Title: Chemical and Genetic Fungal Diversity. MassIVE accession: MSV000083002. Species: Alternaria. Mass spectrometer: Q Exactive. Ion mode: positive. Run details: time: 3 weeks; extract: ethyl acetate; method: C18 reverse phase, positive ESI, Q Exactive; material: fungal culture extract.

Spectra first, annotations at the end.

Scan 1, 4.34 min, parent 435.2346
74.096 / 4
123.117 / 2
125.021 / 3 = C4H6NaO3+
177.091 / 2 = C11H13O2+
202.053 / 2
206.117 / 12
224.128 / 4
234.148 / 3
238.143 / 2
247.166 / 2
315.156 / 23 = C17H24NaO4+
316.159 / 3
378.050 / 2
379.053 / 8
385.201 / 1
393.068 / 2
399.177 / 23
400.180 / 4
403.209 / 48 = C21H32NaO6+ loss of CH4O
404.212 / 8
417.186 / 9
435.236 / 100 = C22H36NaO7+ precursor
Scan 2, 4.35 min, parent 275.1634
85.065 / 8 = C5H9O+
95.085 / 5 = C7H11+
105.070 / 10 = C8H9+
111.044 / 85 = C6H7O2+
113.059 / 15 = C6H9O2+
119.085 / 6 = C9H11+
145.101 / 83 = C11H13+
155.085 / 5 = C12H11+
159.117 / 6 = C12H15+
183.116 / 5 = C14H15+ loss of C3H8O3
197.132 / 13 = C15H17+ loss of C2H6O3
201.091 / 5 = C13H13O2+ loss of C4H10O
203.106 / 6 = C13H15O2+ loss of C4H8O
225.127 / 6 = C16H17O+ loss of CH6O2
228.138 / 6
229.122 / 11 = C15H17O2+ loss of C2H6O
243.137 / 6 = C16H19O2+ loss of CH4O
256.133 / 9
257.081 / 27
257.117 / 33
257.153 / 7 = C17H21O2+ loss of H2O
275.164 / 100 = C17H23O3+ precursor
Scan 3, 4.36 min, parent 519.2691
86.096 / 20 = C5H12N+
128.070 / 93 = C6H10NO2+
138.091 / 15 = C8H12NO+
147.117 / 21 = C11H15+
174.076 / 19 = C7H12NO4+
179.070 / 29 = C10H11O3+
182.045 / 17 = C8H8NO4+
194.045 / 18 = C9H8NO4+
198.112 / 27 = C10H16NO3+
233.117 / 15 = C14H17O3+
243.097 / 15 = C10H15N2O5+
285.146 / 18
303.158 / 56 = C18H23O4+
304.162 / 21
342.169 / 29 = C20H24NO4+
354.206 / 20 = C22H28NO3+
360.180 / 18 = C20H26NO5+
459.213 / 49 = C24H31N2O7+ loss of C3H8O
473.264 / 24 = C26H37N2O6+ loss of CH2O2
483.247 / 17 = C27H35N2O6+ loss of 2 H2O
501.259 / 62 = C27H37N2O7+ loss of H2O
519.270 / 100 = C27H39N2O8+ precursor
Scan 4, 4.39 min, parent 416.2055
58.065 / 11 = C3H8N+
82.065 / 5 = C5H8N+
93.070 / 4
136.076 / 13 = C8H10NO+
145.101 / 4
156.102 / 11 = C8H14NO2+
159.117 / 4 = C12H15+
168.102 / 8 = C9H14NO2+
180.065 / 5 = C9H10NO3+
187.148 / 5 = C14H19+
205.158 / 4 = C14H21O+
231.138 / 5 = C15H19O2+
311.163 / 11 = C20H23O3+
312.169 / 6
345.205 / 6 = C21H29O4+ loss of C2HNO2
354.205 / 100 = C22H28NO3+ loss of CH2O3
355.209 / 16
363.215 / 6
398.195 / 18 = C23H28NO5+ loss of H2O
398.234 / 4
399.183 / 6
416.203 / 46 = C23H30NO6+ precursor
Scan 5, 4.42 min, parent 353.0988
111.044 / 1
213.051 / 1
241.047 / 27 = C12H10NaO4+
242.054 / 100 = C12H11NaO4+•
243.058 / 8
353.099 / 63 = C18H18NaO6+ precursor
Scan 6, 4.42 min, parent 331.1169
86.060 / 7
91.054 / 7 = C7H7+
117.070 / 13 = C9H9+
119.049 / 6 = C8H7O+
125.023 / 15 = C6H5O3+
145.065 / 31 = C10H9O+
153.018 / 71 = C7H5O4+
163.075 / 16 = C10H11O2+
171.029 / 12 = C7H7O5+
173.059 / 9 = C11H9O2+
181.049 / 14 = C9H9O4+
185.060 / 6 = C12H9O2+
191.070 / 53 = C11H11O3+
201.054 / 5 = C12H9O3+
205.049 / 8 = C11H9O4+
219.065 / 74 = C12H11O4+
220.072 / 100 = C12H12O4+•
221.076 / 6
285.112 / 11 = C17H17O4+ loss of CH2O2
295.096 / 6 = C18H15O4+ loss of 2 H2O
313.106 / 26 = C18H17O5+ loss of H2O
331.117 / 35 = C18H19O6+ precursor
Scan 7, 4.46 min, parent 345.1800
120.081 / 86 = C8H10N+
131.049 / 5 = C9H7O+
135.080 / 4 = C9H11O+
138.127 / 8 = C9H16N+
145.101 / 9 = C11H13+
147.117 / 5 = C11H15+
149.059 / 4 = C9H9O2+
156.101 / 4 = C8H14NO2+
159.117 / 4 = C12H15+
180.101 / 4 = C10H14NO2+
187.148 / 13 = C14H19+
201.163 / 10 = C15H21+
229.158 / 5 = C16H21O+
232.096 / 5 = C13H14NO3+
254.153 / 20 = C17H20NO+ loss of C2H5NO3
282.148 / 6 = C18H20NO2+ loss of CH5NO2
299.175 / 49 = C18H23N2O2+ loss of CH2O2
300.156 / 19
317.185 / 6 = C18H25N2O3+ loss of CO
327.195 / 6
328.153 / 4 = C19H22NO4+ loss of NH3
345.178 / 100 = C19H25N2O4+ precursor
Scan 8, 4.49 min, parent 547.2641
86.096 / 20 = C5H12N+
147.116 / 21 = C11H15+
204.029 / 17 = C10H6NO4+
206.081 / 14 = C11H12NO3+
222.039 / 22 = C10H8NO5+
286.143 / 26 = C17H20NO3+
307.128 / 13 = C15H19N2O5+
317.112 / 20 = C16H17N2O5+
335.123 / 24 = C16H19N2O6+
342.169 / 17 = C20H24NO4+
352.153 / 23 = C21H22NO4+
354.205 / 18 = C22H28NO3+
370.164 / 76 = C21H24NO5+
388.174 / 26 = C21H26NO6+
398.159 / 16 = C22H24NO6+
483.248 / 15 = C27H35N2O6+ loss of CH2O2 + H2O
501.259 / 84 = C27H37N2O7+ loss of CH2O2
502.264 / 14
519.269 / 29 = C27H39N2O8+ loss of CO
529.253 / 76 = C28H37N2O8+ loss of H2O
530.259 / 14
547.263 / 100 = C28H39N2O9+ precursor
Scan 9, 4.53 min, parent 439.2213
74.096 / 2
95.085 / 1
121.101 / 1
124.075 / 1
134.060 / 18 = C8H8NO+
152.070 / 100 = C8H10NO2+
153.074 / 5
179.143 / 5 = C12H19O+
230.081 / 2
260.164 / 13 = C16H22NO2+
261.168 / 1
288.159 / 10 = C17H22NO3+
289.162 / 1
303.158 / 1
393.215 / 1
399.185 / 1
403.203 / 2
411.227 / 6 = C24H31N2O4+ loss of CO
419.174 / 1
421.210 / 4
439.227 / 11 = C25H31N2O5+ precursor
Scan 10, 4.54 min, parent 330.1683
67.054 / 6 = C5H7+
81.070 / 7 = C6H9+
95.049 / 5 = C6H7O+
105.070 / 9 = C8H9+
109.101 / 31 = C8H13+
119.085 / 11 = C9H11+
123.116 / 7 = C9H15+
126.055 / 5 = C6H8NO2+
131.085 / 9 = C10H11+
133.101 / 6 = C10H13+
138.055 / 6 = C7H8NO2+
145.101 / 7 = C11H13+
147.116 / 9 = C11H15+
161.132 / 14 = C12H17+
170.044 / 100 = C7H8NO4+
187.148 / 6 = C14H19+
189.163 / 6 = C14H21+
284.164 / 32 = C18H22NO2+ loss of CH2O2
302.174 / 7 = C18H24NO3+ loss of CO
311.199 / 5
312.159 / 12 = C19H22NO3+ loss of H2O
330.169 / 54 = C19H24NO4+ precursor
Scan 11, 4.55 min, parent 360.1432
95.085 / 13 = C7H11+
145.101 / 34 = C11H13+
157.101 / 11 = C12H13+
159.117 / 18 = C12H15+
173.132 / 23 = C13H17+
177.088 / 15
187.148 / 17 = C14H19+
201.127 / 27 = C14H17O+
215.143 / 25 = C15H19O+
226.107 / 16 = C11H16NO4+
235.060 / 13 = C12H11O5+
243.138 / 16 = C16H19O2+
247.060 / 27 = C13H11O5+
257.044 / 57 = C14H9O5+
272.080 / 13
275.055 / 31 = C14H11O6+ loss of C5H11N
295.168 / 11
323.164 / 13
341.174 / 20
342.042 / 19
342.133 / 13 = C19H20NO5+ loss of H2O
360.144 / 100 = C19H22NO6+ precursor
Scan 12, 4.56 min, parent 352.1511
81.070 / 3 = C6H9+
93.070 / 3 = C7H9+
107.049 / 7 = C7H7O+
107.085 / 2 = C8H11+
111.044 / 3 = C6H7O2+
119.085 / 3 = C9H11+
125.023 / 2 = C6H5O3+
129.054 / 3 = C6H9O3+
133.101 / 3 = C10H13+
141.054 / 8 = C7H9O3+
147.116 / 5 = C11H15+
153.054 / 5 = C8H9O3+
157.101 / 2 = C12H13+
161.096 / 2 = C11H13O+
175.111 / 4 = C12H15O+
192.026 / 4 = C7H7NNaO4+
209.117 / 6 = C12H17O3+
242.055 / 7 = C12H11NaO4+•
315.158 / 10 = C19H23O4+ loss of NNa
316.161 / 3
333.169 / 4
352.151 / 100 = C19H23NNaO4+ precursor
Scan 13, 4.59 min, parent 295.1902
67.054 / 4
71.085 / 3
73.065 / 3
81.070 / 6 = C6H9+
85.065 / 13 = C5H9O+
91.054 / 3
93.070 / 4
95.085 / 3
99.080 / 4
105.070 / 11 = C8H9+
107.085 / 4 = C8H11+
111.044 / 15 = C6H7O2+
119.085 / 4
121.101 / 4
129.054 / 100 = C6H9O3+
130.058 / 3
133.101 / 3
147.116 / 42 = C11H15+
165.127 / 11 = C11H17O+
193.122 / 3
277.216 / 8
295.191 / 6 = C17H27O4+ precursor
Scan 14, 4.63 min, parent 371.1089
327.119 / 13 = C17H20NaO5+ loss of CO2
328.123 / 1
353.115 / 1
371.109 / 100 = C18H20NaO7+ precursor
Scan 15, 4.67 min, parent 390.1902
72.044 / 35 = C3H6NO+
114.055 / 8 = C5H8NO2+
133.101 / 3
142.050 / 35 = C6H8NO3+
147.116 / 3
158.044 / 10 = C6H8NO4+
182.044 / 4
184.060 / 5 = C8H10NO4+
189.127 / 3
199.111 / 3
217.122 / 6 = C14H17O2+
223.083 / 7
224.091 / 3
233.117 / 28 = C14H17O3+
286.179 / 3
288.122 / 38 = C16H18NO4+
289.125 / 4
302.174 / 4 = C18H24NO3+ loss of C3H4O3
312.158 / 4
330.169 / 100 = C19H24NO4+ loss of C2H4O2
331.173 / 12
390.190 / 24 = C21H28NO6+ precursor
Scan 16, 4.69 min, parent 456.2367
81.070 / 5 = C6H9+
91.054 / 4 = C7H7+
95.049 / 5 = C6H7O+
105.070 / 18 = C8H9+
107.085 / 4 = C8H11+
119.085 / 5 = C9H11+
125.023 / 6 = C6H5O3+
133.101 / 4 = C10H13+
147.116 / 31 = C11H15+
165.127 / 4 = C11H17O+
232.096 / 3 = C13H14NO3+
246.112 / 8 = C14H16NO3+
262.107 / 17 = C14H16NO4+
264.122 / 7 = C14H18NO4+
273.148 / 7 = C17H21O3+
290.102 / 37 = C15H16NO5+
291.105 / 3
325.143 / 4 = C20H21O4+
343.153 / 10 = C20H23O5+
438.226 / 20 = C26H32NO5+ loss of H2O
439.230 / 4
456.237 / 100 = C26H34NO6+ precursor
Scan 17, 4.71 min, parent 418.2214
84.081 / 6 = C5H10N+
86.096 / 15 = C5H12N+
133.101 / 7 = C10H13+
134.096 / 9 = C9H12N+
138.091 / 8 = C8H12NO+
143.081 / 6
147.117 / 6 = C11H15+
166.086 / 13 = C9H12NO2+
184.096 / 10 = C9H14NO3+
189.127 / 6 = C13H17O+
199.111 / 5 = C14H15O+
212.091 / 39 = C10H14NO4+
217.122 / 12 = C14H17O2+
228.086 / 8 = C10H14NO5+
233.117 / 23 = C14H17O3+
252.086 / 9 = C12H14NO5+
312.159 / 9 = C19H22NO3+
354.206 / 5 = C22H28NO3+ loss of CH2O2 + H2O
358.164 / 28 = C20H24NO5+ loss of C3H8O
400.211 / 45 = C23H30NO5+ loss of H2O
401.210 / 6
418.222 / 100 = C23H32NO6+ precursor
Scan 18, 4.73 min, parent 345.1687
79.054 / 5 = C6H7+
81.070 / 12 = C6H9+
91.054 / 4
95.049 / 6 = C6H7O+
105.070 / 5 = C8H9+
107.085 / 7 = C8H11+
131.085 / 7 = C10H11+
133.101 / 14 = C10H13+
135.080 / 4
139.039 / 11 = C7H7O3+
145.101 / 3
153.054 / 4
163.075 / 5 = C10H11O2+
165.054 / 46 = C9H9O3+
191.070 / 100 = C11H11O3+
192.073 / 7
205.085 / 7 = C12H13O3+
217.085 / 5 = C13H13O3+
230.093 / 10 = C14H14O3+•
285.148 / 39 = C18H21O3+ loss of C2H4O2
286.151 / 5
345.168 / 16 = C20H25O5+ precursor
Scan 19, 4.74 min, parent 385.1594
67.054 / 1
81.070 / 1
93.070 / 1
95.049 / 1
95.085 / 1
105.070 / 1
133.101 / 1
147.117 / 1
159.116 / 1
163.036 / 2 = C7H8NaO3+
188.055 / 1
245.151 / 8 = C14H22NaO2+
246.154 / 1
325.140 / 39 = C18H22NaO4+ loss of C2H4O2
326.143 / 5
329.124 / 1
343.163 / 1
345.016 / 1
353.136 / 1
366.165 / 1
385.159 / 100 = C20H26NaO6+ precursor
Scan 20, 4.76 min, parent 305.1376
69.033 / 12 = C4H5O+
83.013 / 18 = C4H3O2+
113.059 / 26 = C6H9O2+
119.085 / 31 = C9H11+
125.023 / 100 = C6H5O3+
127.039 / 13 = C6H7O3+
135.117 / 18 = C10H15+
141.054 / 12 = C7H9O3+
147.080 / 12 = C10H11O+
153.054 / 19 = C8H9O3+
161.096 / 12 = C11H13O+
165.054 / 27 = C9H9O3+
175.111 / 10 = C12H15O+
203.106 / 19 = C13H15O2+
219.101 / 11 = C13H15O3+ loss of C4H6O2
233.117 / 27 = C14H17O3+ loss of C3H4O2
241.122 / 12 = C16H17O2+ loss of CH2O2 + H2O
259.132 / 55 = C16H19O3+ loss of CH2O2
263.164 / 11
269.117 / 11 = C17H17O3+ loss of 2 H2O
287.127 / 44 = C17H19O4+ loss of H2O
287.164 / 17
Scan 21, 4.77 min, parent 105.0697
53.039 / 2 = C4H5+ loss of C4H4
58.065 / 1
65.039 / 2 = C5H5+ loss of C3H4
79.054 / 14 = C6H7+ loss of C2H2
80.058 / 1
95.049 / 5
103.054 / 11
105.070 / 100 = C8H9+ precursor
Scan 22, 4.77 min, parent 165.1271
55.018 / 11 = C3H3O+
67.054 / 10 = C5H7+ loss of C6H10O
79.054 / 6 = C6H7+ loss of C5H10O
81.070 / 19 = C6H9+ loss of C5H8O
91.054 / 12 = C7H7+ loss of C4H10O
93.070 / 7 = C7H9+ loss of C4H8O
95.049 / 4 = C6H7O+ loss of C5H10
95.085 / 4 = C7H11+ loss of C4H6O
97.065 / 3
105.070 / 57 = C8H9+ loss of C3H8O
106.073 / 3
107.085 / 8 = C8H11+ loss of C3H6O
109.065 / 4
109.101 / 6 = C8H13+ loss of C3H4O
119.085 / 17 = C9H11+ loss of C2H6O
121.101 / 20 = C9H13+ loss of C2H4O
133.028 / 4
137.096 / 4
141.054 / 5
147.116 / 100 = C11H15+ loss of H2O
148.120 / 7
165.127 / 66 = C11H17O+ precursor
Scan 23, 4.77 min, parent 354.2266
81.070 / 3
83.049 / 3
95.049 / 4 = C6H7O+
105.070 / 10 = C8H9+
111.044 / 100 = C6H7O2+
112.047 / 4
113.060 / 4
119.085 / 3
121.101 / 3
129.054 / 23 = C6H9O3+
145.101 / 9 = C11H13+
147.116 / 48 = C11H15+
165.091 / 3
165.127 / 22 = C11H17O+
193.122 / 16 = C12H17O2+
199.148 / 4
227.143 / 4 = C16H19O+
259.169 / 23 = C17H23O2+ loss of C2H9NO3
277.179 / 87 = C17H25O3+ loss of C2H7NO2
278.183 / 10
337.119 / 4
337.200 / 6 = C19H29O5+ loss of NH3
Scan 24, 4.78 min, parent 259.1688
79.054 / 5 = C6H7+
81.033 / 5 = C5H5O+
83.049 / 6 = C5H7O+
85.065 / 7 = C5H9O+
91.054 / 4
105.070 / 6 = C8H9+
107.085 / 7 = C8H11+
111.044 / 100 = C6H7O2+
113.059 / 13 = C6H9O2+
119.085 / 3
125.023 / 4
131.085 / 4 = C10H11+
133.101 / 5 = C10H13+
143.085 / 5 = C11H11+
145.101 / 54 = C11H13+
147.116 / 16 = C11H15+
157.101 / 6 = C12H13+
185.132 / 8 = C14H17+ loss of C3H6O2
199.148 / 13 = C15H19+ loss of C2H4O2
209.132 / 3
227.143 / 10 = C16H19O+ loss of CH4O
259.169 / 86 = C17H23O2+ precursor
Scan 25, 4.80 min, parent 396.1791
95.049 / 9 = C6H7O+
105.070 / 8 = C8H9+
111.044 / 9 = C6H7O2+
120.044 / 7 = C7H6NO+
133.101 / 10 = C10H13+
145.101 / 10 = C11H13+
147.117 / 10 = C11H15+
154.049 / 12 = C7H8NO3+
162.055 / 21 = C9H8NO2+
189.127 / 8 = C13H17O+
190.049 / 52 = C10H8NO3+
206.044 / 37 = C10H8NO4+
210.112 / 6 = C11H16NO3+
217.122 / 13 = C14H17O2+
230.044 / 68 = C12H8NO4+
233.117 / 20 = C14H17O3+
336.122 / 43 = C20H18NO4+ loss of C3H8O
355.114 / 10
360.158 / 9 = C23H22NO3+ loss of 2 H2O
378.169 / 73 = C23H24NO4+ loss of H2O
379.172 / 11
396.180 / 100 = C23H26NO5+ precursor

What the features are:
1 (435.2346): C22H36NaO7+; most likely C22H36O7 as [M+Na]+. No structure assigned. Confidence 0.91.
2 (275.1634): The ion is C17H23O3+. Confidence 0.99.
3 (519.2691): C27H39N2O8+; most likely C27H38N2O8 as [M+H]+. No structure assigned.
4 (416.2055): Level 4: C23H30NO6+.
5 (353.0988): C18H18NaO6+; most likely C18H18O6 as [M+Na]+. No structure assigned.
6 (331.1169): C18H19O6+; most likely C18H18O6 as [M+H]+. No structure assigned. Confidence 0.95.
7 (345.1800): The ion is C19H25N2O4+. Likely class: Carboxylic acids and derivatives.
8 (547.2641): C28H39N2O9+; most likely C28H38N2O9 as [M+H]+. No structure assigned.
9 (439.2213): The ion is C25H31N2O5+. Confidence 0.94.
10 (330.1683): The ion is C19H24NO4+.
11 (360.1432): C19H22NO6+; most likely C19H21NO6 as [M+H]+. No structure assigned. Confidence 0.87.
12 (352.1511): C19H23NNaO4+; most likely C19H23NO4 as [M+Na]+. No structure assigned.
13 (295.1902): The ion is C17H27O4+.
14 (371.1089): C18H20NaO7+; most likely C18H20O7 as [M+Na]+. No structure assigned. Confidence 0.96.
15 (390.1902): C21H28NO6+; most likely C21H27NO6 as [M+H]+. No structure assigned.
16 (456.2367): The ion is C26H34NO6+. Confidence 0.97.
17 (418.2214): The ion is C23H32NO6+.
18 (345.1687): The ion is C20H25O5+. Confidence 1.00.
19 (385.1594): C20H26NaO6+; most likely C20H26O6 as [M+Na]+. No structure assigned. Confidence 0.96.
Ranked candidates for C20H26O6 [M+Na]+: CC(=O)OC1C=CC(=O)C2(CC(=O)OC2C=C(C)CCCC(C)C=O)C1 (0.14); miliusane XIV/XV, C=C(C)C(O)CCC(C)=CC1OC(=O)CC12CC(OC(C)=O)C=CC2=O (0.04); something else (0.82)
20 (305.1376): The ion is C17H21O5+.
21 (105.0697): The ion is C8H9+. Possibly an in-source product of 22.
22 (165.1271): The ion is C11H17O+. Likely class: Organooxygen compounds. Possibly an in-source product of 23.
23 (354.2266): C19H32NO5+; most likely C19H28O5 as [M+NH4]+. No structure assigned.
24 (259.1688): The ion is C17H23O2+. May be an in-source fragment of 23.
25 (396.1791): C23H26NO5+; most likely C23H25NO5 as [M+H]+. No structure assigned.
